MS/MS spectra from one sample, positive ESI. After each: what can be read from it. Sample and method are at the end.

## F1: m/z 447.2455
60.0449	5	C2H6NO+
70.0655	10	C4H8N+
72.0811	48	C4H10N+
74.0604	13	C3H8NO+
84.0446	4
84.0810	3
86.0966	100	C5H12N+
87.0997	3
102.0551	4
116.0707	6	C5H10NO2+
129.1025	5	C6H13N2O+
130.0500	4	C5H8NO3+
132.1021	3
134.0449	4
143.1181	3
148.0606	16	C5H10NO4+
173.1289	5	C8H17N2O2+
185.1651	54	C10H21N2O+
186.1689	3
187.1079	5	C8H15N2O3+
201.1237	5	C9H17N2O3+
213.1601	22	C11H21N2O2+
215.1396	5	C10H19N2O3+
217.0823	13	C8H13N2O5+
229.1191	3
235.0928	47	C8H15N2O6+
247.1291	4
429.2382	3
Identity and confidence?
C19H35N4O8+; most likely C19H34N4O8 as [M+H]+. No structure assigned. Class: Polypeptides. RT = 36 s

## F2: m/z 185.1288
69.0702	5	C5H9+ loss of C4H8N2O2
70.0655	7	C4H8N+ loss of C5H9NO2
72.0811	17	C4H10N+ loss of C5H7NO2
84.0810	2
84.9599	3
86.0966	100	C5H12N+ loss of C4H5NO2
87.0998	3
102.0915	49	C5H12NO+ loss of C4H5NO
103.0948	4
117.9798	2
126.0915	2
140.0708	10	C7H10NO2+ loss of C2H7N
157.1339	9	C8H17N2O+ loss of CO
185.1286	3	C9H17N2O2+ precursor
Annotation?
Ion formula C9H17N2O2+; adduct and structure open. RT = 35 s

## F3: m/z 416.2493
69.0702	2
70.0655	27	C4H8N+
72.0811	35	C4H10N+
86.0966	100	C5H12N+
87.0554	3
87.0999	3
110.0714	3
112.0870	2
116.0706	6	C5H10NO2+
120.0809	3
133.0609	45	C4H9N2O3+
143.1180	5	C7H15N2O+
171.1129	7	C8H15N2O2+
185.1650	69	C10H21N2O+
186.0875	3
186.1684	4
187.0715	34	C7H11N2O4+
187.1070	4
199.1081	2
203.1029	4
204.0981	58	C7H14N3O4+
213.1599	43	C11H21N2O2+
214.1631	3
215.1391	3
217.1191	2
284.1965	9	C14H26N3O3+ loss of C4H8N2O3
288.2030	2
303.1663	3
Best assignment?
C18H34N5O6+; most likely C18H33N5O6 as [M+H]+. No structure assigned. RT = 27 s

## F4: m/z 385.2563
60.0561	9
70.0655	92	C4H8N+
72.0811	9	C4H10N+
86.0965	13	C5H12N+
112.0870	22	C5H10N3+
115.0866	7	C5H11N2O+
116.0706	13	C5H10NO2+
120.0808	9	C8H10N+
136.0759	5	C8H10NO+
140.0818	7	C6H10N3O+
157.1086	14	C6H13N4O+
158.0925	8	C6H12N3O2+
166.0863	7	C9H12NO2+
175.1191	36	C6H15N4O2+
183.1492	5	C10H19N2O+
187.1079	20	C8H15N2O3+ loss of C9H18N4O
213.1233	7	C10H17N2O3+ loss of C7H16N4O
229.1549	20	C11H21N2O3+ loss of C6H12N4O
230.1136	12	C9H16N3O4+ loss of C8H17N3
253.1656	10	C12H21N4O2+ loss of C5H12N2O2
254.1612	13	C11H20N5O2+ loss of C6H13NO2
255.1449	13	C11H19N4O3+ loss of C6H14N2O
272.1716	11	C11H22N5O3+ loss of C6H11NO
288.2027	8	C12H26N5O3+ loss of C5H7NO
349.2350	6	C17H29N6O2+ loss of 2 H2O
367.2449	6	C17H31N6O3+ loss of H2O
368.2296	8	C17H30N5O4+ loss of NH3
385.2572	100	C17H33N6O4+ precursor
Identity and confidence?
C17H33N6O4+; most likely C17H32N6O4 as [M+H]+. No structure assigned. Class: Polypeptides. RT = 30 s.
Structure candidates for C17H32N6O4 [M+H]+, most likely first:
- leucylprolylarginine, CC(C)CC(N)C(=O)N1CCCC1C(=O)NC(CCCN=C(N)N)C(=O)O: 0.18
- Ile-Pro-Arg, CCC(C)C(N)C(=O)N1CCCC1C(=O)NC(CCCN=C(N)N)C(=O)O: 0.12
- other: 0.70

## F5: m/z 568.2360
70.0655	2
84.0446	16	C4H6NO+
86.0966	5	C5H12N+
96.0444	3
98.0600	4	C5H8NO+
116.0707	4	C5H10NO2+
120.0809	5	C8H10N+
126.0551	66	C6H8NO2+
127.0586	2
138.0551	100	C7H8NO2+
139.0587	3
144.0657	16	C6H10NO3+
162.0763	7	C6H12NO4+
168.0658	38	C8H10NO3+
186.0763	28	C8H12NO4+
204.0870	58	C8H14NO5+
222.0978	4
347.1454	10	C14H23N2O8+
What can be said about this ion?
C22H38N3O14+; most likely C22H37N3O14 as [M+H]+. No structure assigned. Class: Organooxygen compounds. RT = 34 s.
Structure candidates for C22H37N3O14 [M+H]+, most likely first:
- (NAG)(NAM)-A, CC(=O)NC1C(OC2C(CO)OC(O)C(NC(C)=O)C2OC(C)C(=O)NC(C)C(=O)O)OC(CO)C(O)C1O: 0.11
- CC(=O)NC1C(O)OC(CO)C(OC2OC(CO)C(O)C(OC(C)C(=O)NC(C)C(=O)O)C2NC(C)=O)C1O (in silico): 0.05
- other: 0.84

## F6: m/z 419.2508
70.0655	11	C4H8N+
72.0811	100	C4H10N+
74.0603	45	C3H8NO+
84.0445	7	C4H6NO+
86.0966	74	C5H12N+
102.0551	7	C4H8NO2+
120.0657	22	C4H10NO3+
120.0804	8	C8H10N+
130.0500	9	C5H8NO3+
148.0605	13	C5H10NO4+
157.1337	10	C8H17N2O+
159.0766	13	C6H11N2O3+
166.0864	8	C9H12NO2+
171.1493	50	C9H19N2O+
173.1286	24	C8H17N2O2+
185.0922	10	C8H13N2O3+
185.1650	9	C10H21N2O+
187.1442	11	C9H19N2O2+
199.1443	28	C10H19N2O2+
201.1235	21	C9H17N2O3+
203.1028	36	C8H15N2O4+
215.1393	8	C10H19N2O3+
219.0979	14	C8H15N2O5+
221.1135	44	C8H17N2O5+ loss of C10H18N2O2
231.0977	8	C9H15N2O5+ loss of C9H20N2O2
235.0926	7	C8H15N2O6+ loss of C10H20N2O
300.1916	7	C14H26N3O4+ loss of C4H9NO3
302.1700	7	C13H24N3O5+ loss of C5H11NO2
What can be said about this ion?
C18H35N4O7+; most likely C18H34N4O7 as [M+H]+. No structure assigned. Class: Polypeptides. RT = 31 s

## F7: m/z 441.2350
70.0655	18	C4H8N+
72.0811	33	C4H10N+
84.0447	2
86.0966	4	C5H12N+
101.0711	2
110.0715	4
116.0707	100	C5H10NO2+
117.0740	3
120.0810	12	C8H10N+
166.0530	3
169.1336	3
197.1289	2
213.1236	3
215.1394	91	C10H19N2O3+
216.1428	6
230.1138	4
253.0919	2
Which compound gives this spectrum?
C20H33N4O7+; most likely C20H32N4O7 as [M+H]+. No structure assigned. RT = 35 s

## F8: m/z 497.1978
84.0445	9	C4H6NO+
96.0444	4
98.0601	5	C5H8NO+
126.0550	43	C6H8NO2+
138.0551	100	C7H8NO2+
139.0585	3
144.0657	15	C6H10NO3+
168.0657	32	C8H10NO3+
186.0762	28	C8H12NO4+
204.0869	55	C8H14NO5+ HexNAc oxonium
205.0904	2
222.0974	4
276.1075	6	C11H18NO7+ from *C1C(CO)OC(O)C(NC(C)=O)C1OC(C)C(=O)O
Identity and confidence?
Putatively (NAG)(NAM)-None (C19H32N2O13, [M+H]+): CC(=O)NC1C(OC2C(CO)OC(O)C(NC(C)=O)C2OC(C)C(=O)O)OC(CO)C(O)C1O. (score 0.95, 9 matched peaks). RT = 22 s

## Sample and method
Source given for the study: environmental samples
MS platform: Q Exactive
Preparation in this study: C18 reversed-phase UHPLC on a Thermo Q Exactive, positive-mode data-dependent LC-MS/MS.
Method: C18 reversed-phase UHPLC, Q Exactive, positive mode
Study: EMP 500 Metabolomics
